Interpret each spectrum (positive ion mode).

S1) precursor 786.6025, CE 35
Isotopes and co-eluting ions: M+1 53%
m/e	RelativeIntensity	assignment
86.0964	5	C5H12N+
125.0000	6	C2H6O4P+
184.0737	100	C5H15NO4P+
185.0770	14
Assignment: [M+H]+ of PC 36:2, C44H84NO8P (rule-based lipid annotation). Eluted at 7.7 min.

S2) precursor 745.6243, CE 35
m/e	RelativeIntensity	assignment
86.0964	7	C5H12N+
89.0597	5
125.0001	3
184.0737	100	C5H15NO4P+
371.8087	3
604.5413	10	C35H75NO4P+
745.6314	4
Assignment: [M+H]+ of SM 37:1;O2, C42H85N2O6P (rule-based lipid annotation). Eluted at 7.8 min.

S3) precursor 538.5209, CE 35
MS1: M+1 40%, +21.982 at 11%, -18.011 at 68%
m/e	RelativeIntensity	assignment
82.0652	4
252.2689	9	C17H34N+
264.2689	100	C18H34N+
282.2796	10	C18H36NO+
520.5096	11	C34H66NO2+ loss of H2O
Assignment: Fragments are those of a ceramide. Mass fits Cer 18:1;O2/16:0, C34H67NO3, as [M+H]+. Eluted at 7.8 min.

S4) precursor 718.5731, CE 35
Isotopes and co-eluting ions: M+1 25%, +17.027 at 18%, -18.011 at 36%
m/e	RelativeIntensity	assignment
86.0971	10	C5H12N+
125.0009	5
184.0751	100	C12H10NO+
577.5245	7
718.5813	14	C40H81NO7P+ precursor
Assignment: C40H81NO7P+; most likely C40H80NO7P as [M+H]+. No structure assigned. Likely class: Glycerophospholipids. Estimated probability 0.96. Eluted at 7.8 min.

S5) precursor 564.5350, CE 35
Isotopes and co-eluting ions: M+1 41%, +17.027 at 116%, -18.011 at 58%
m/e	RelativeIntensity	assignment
82.0651	3
89.0597	6
133.0859	5
167.0556	4
223.0643	4
250.2533	3
252.2691	7	C17H34N+
262.2534	45	C18H32N+
264.2690	100	C18H34N+
280.2638	5	C18H34NO+
282.2799	11	C18H36NO+
359.0300	3
429.0909	5
528.5151	7	C36H66NO+ loss of 2 H2O
546.5261	27	C36H68NO2+ loss of H2O
Assignment: Level 3: Cer 36:2;O2 | C36H69NO3 | [M+H]+. Only the total of carbons and double bonds is known. Eluted at 7.8 min.

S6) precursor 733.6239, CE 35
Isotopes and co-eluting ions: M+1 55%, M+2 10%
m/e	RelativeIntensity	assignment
86.0965	5	C5H12N+
125.0000	4
184.0738	100	C5H15NO4P+
733.6257	5	C41H86N2O6P+ precursor
Assignment: SM 36:0;O2, C41H85N2O6P, [M+H]+; sphingomyelin by its class-specific fragments. Eluted at 7.8 min.

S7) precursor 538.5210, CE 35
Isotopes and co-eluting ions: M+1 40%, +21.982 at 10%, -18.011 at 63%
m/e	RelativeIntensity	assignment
252.2693	8	C17H34N+
264.2692	100	C18H34N+
282.2799	12	C18H36NO+
502.4998	6	C34H64NO+ loss of 2 H2O
520.5104	26	C34H66NO2+ loss of H2O
Assignment: Level 3: Cer 18:1;O2/16:0 | C34H67NO3 | [M+H]+. Eluted at 7.8 min.

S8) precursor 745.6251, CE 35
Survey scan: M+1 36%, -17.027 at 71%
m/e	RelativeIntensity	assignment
86.0964	6	C5H12N+
125.0000	5	C2H6O4P+
184.0738	100	C5H15NO4P+
Assignment: Level 3: SM 37:1;O2 | C42H85N2O6P | [M+H]+. Eluted at 7.8 min.

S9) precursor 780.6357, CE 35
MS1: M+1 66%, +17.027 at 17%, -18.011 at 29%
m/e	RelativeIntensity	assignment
93.9650	8
95.0857	17	C7H11+
100.1121	53	C6H14N+
109.1015	12	C8H13+
117.1107	11
117.1387	100
118.1423	14
125.0601	12	C7H9O2+
134.0948	16
179.1792	14	C13H23+
214.8328	16
231.8084	17
231.8226	15
264.2687	31	C18H34N+
329.2018	15
507.3704	28	C30H51O6+
509.3779	27
575.5037	64	C37H67O4+
745.5980	20	C46H81O7+ loss of H2O + NH3
Assignment: hexosylceramide; HexCer 18:1;O2/22:2; C46H85NO8; [M+H]+. Eluted at 7.9 min.

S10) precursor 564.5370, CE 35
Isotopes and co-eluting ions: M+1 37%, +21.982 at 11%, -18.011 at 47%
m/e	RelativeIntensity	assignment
82.0651	5	C5H8N+
250.2534	7	C17H32N+
252.2691	5	C17H34N+
262.2534	100	C18H32N+
264.2690	65	C18H34N+
280.2641	12	C18H34NO+
282.2796	7	C18H36NO+
516.5153	3
528.5151	7	C36H66NO+ loss of 2 H2O
546.5256	30	C36H68NO2+ loss of H2O
Assignment: Level 3: Cer 36:2;O2 | C36H69NO3 | [M+H]+. Eluted at 7.9 min.

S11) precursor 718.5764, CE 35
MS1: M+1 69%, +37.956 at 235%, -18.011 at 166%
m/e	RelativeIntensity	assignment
86.0971	9	C5H12N+
125.0009	7	C2H6O4P+
184.0751	100	C12H10NO+
Assignment: C40H81NO7P+; most likely C40H80NO7P as [M+H]+. No structure assigned. Likely class: Glycerophospholipids. Estimated probability 0.97. Eluted at 7.9 min.

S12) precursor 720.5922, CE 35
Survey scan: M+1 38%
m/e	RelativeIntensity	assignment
86.0971	9	C5H12N+
125.0009	7	C2H6O4P+
184.0750	100	C12H10NO+
185.0783	12
Assignment: Ion formula C40H83NO7P+; adduct and structure open. Likely class: Glycerophospholipids. Estimated probability 1.00. Eluted at 7.9 min.

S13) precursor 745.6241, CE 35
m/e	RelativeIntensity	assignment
86.0964	5	C5H12N+
125.0000	6	C2H6O4P+
184.0737	100	C5H15NO4P+
685.4404	3
Assignment: Fragments are those of a sphingomyelin. Mass fits SM 37:1;O2, C42H85N2O6P, as [M+H]+. Eluted at 7.9 min.

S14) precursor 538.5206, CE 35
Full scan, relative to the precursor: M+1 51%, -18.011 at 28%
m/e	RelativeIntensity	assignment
252.2690	9	C17H34N+
264.2690	100	C18H34N+
282.2796	13	C18H36NO+
490.4996	3
502.4999	3
520.5101	23	C34H66NO2+ loss of H2O
Assignment: Lipid: Cer 18:1;O2/16:0 (C34H67NO3, [M+H]+). Eluted at 8.0 min.

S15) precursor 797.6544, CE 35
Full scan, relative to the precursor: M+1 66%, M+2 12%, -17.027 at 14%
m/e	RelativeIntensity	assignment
86.0964	5	C5H12N+
125.0000	6	C2H6O4P+
184.0737	100	C5H15NO4P+
797.6554	4	C46H90N2O6P+ precursor
Assignment: Ion formula C46H90N2O6P+; adduct and structure open. Likely class: Sphingolipids. Estimated probability 0.98. Eluted at 8.0 min.

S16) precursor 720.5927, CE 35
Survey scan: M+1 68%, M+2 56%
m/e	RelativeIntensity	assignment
86.0971	11	C5H12N+
125.0006	5	C2H6O4P+
184.0750	100	C12H10NO+
720.5961	17	C40H83NO7P+ precursor
Assignment: Ion formula C40H83NO7P+; adduct and structure open. Likely class: Glycerophospholipids. Estimated probability 1.00. Eluted at 8.0 min.

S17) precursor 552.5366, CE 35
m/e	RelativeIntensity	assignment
85.1011	5	C6H13+
89.0598	14
115.9626	4
133.0810	4
133.0862	16
177.1124	7
194.9457	4
199.0192	4
250.2533	6	C17H32N+
264.2691	37	C18H34N+
266.2849	8	C18H36N+
278.2848	100	C19H36N+
282.2804	7	C18H36NO+
283.1764	5
296.2958	13	C19H38NO+
329.2480	5
333.9052	5
405.9639	5
415.7560	5
486.4514	4
516.5159	5	C35H66NO+ loss of 2 H2O
534.5250	31	C35H68NO2+ loss of H2O
535.4565	11
Assignment: C35H70NO3+; most likely C35H69NO3 as [M+H]+. No structure assigned. Likely class: Sphingolipids. Estimated probability 0.96. Eluted at 8.1 min.

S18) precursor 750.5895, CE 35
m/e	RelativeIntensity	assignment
89.0596	7
95.0855	17	C7H11+
100.9559	7
107.0855	7	C8H11+
109.1013	7	C8H13+
135.1166	8	C10H15+
184.1333	14	C10H18NO2+
199.1762	8
213.2448	10
220.9367	9
331.8655	9
337.2741	26	C21H37O3+
339.2919	26	C24H37N+•
425.9003	10
451.3060	36	C26H43O6+
453.3226	17	C26H45O6+
477.3582	15	C29H49O5+
495.2695	13
575.4982	18
601.5205	100	C39H69O4+
Assignment: Ion formula C44H80NO8+; adduct and structure open. Likely class: Glycerolipids. Estimated probability 0.99. Eluted at 8.1 min.

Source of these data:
Source: Homo sapiens
Acquired on: Obitrap ID-X Tribrid
Decomposition stage: Fresh
Clinical group: deceased body donor
Time: 2-10 days (fresh, pre-placement)
Method: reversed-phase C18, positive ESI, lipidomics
Material: tibial bone
Data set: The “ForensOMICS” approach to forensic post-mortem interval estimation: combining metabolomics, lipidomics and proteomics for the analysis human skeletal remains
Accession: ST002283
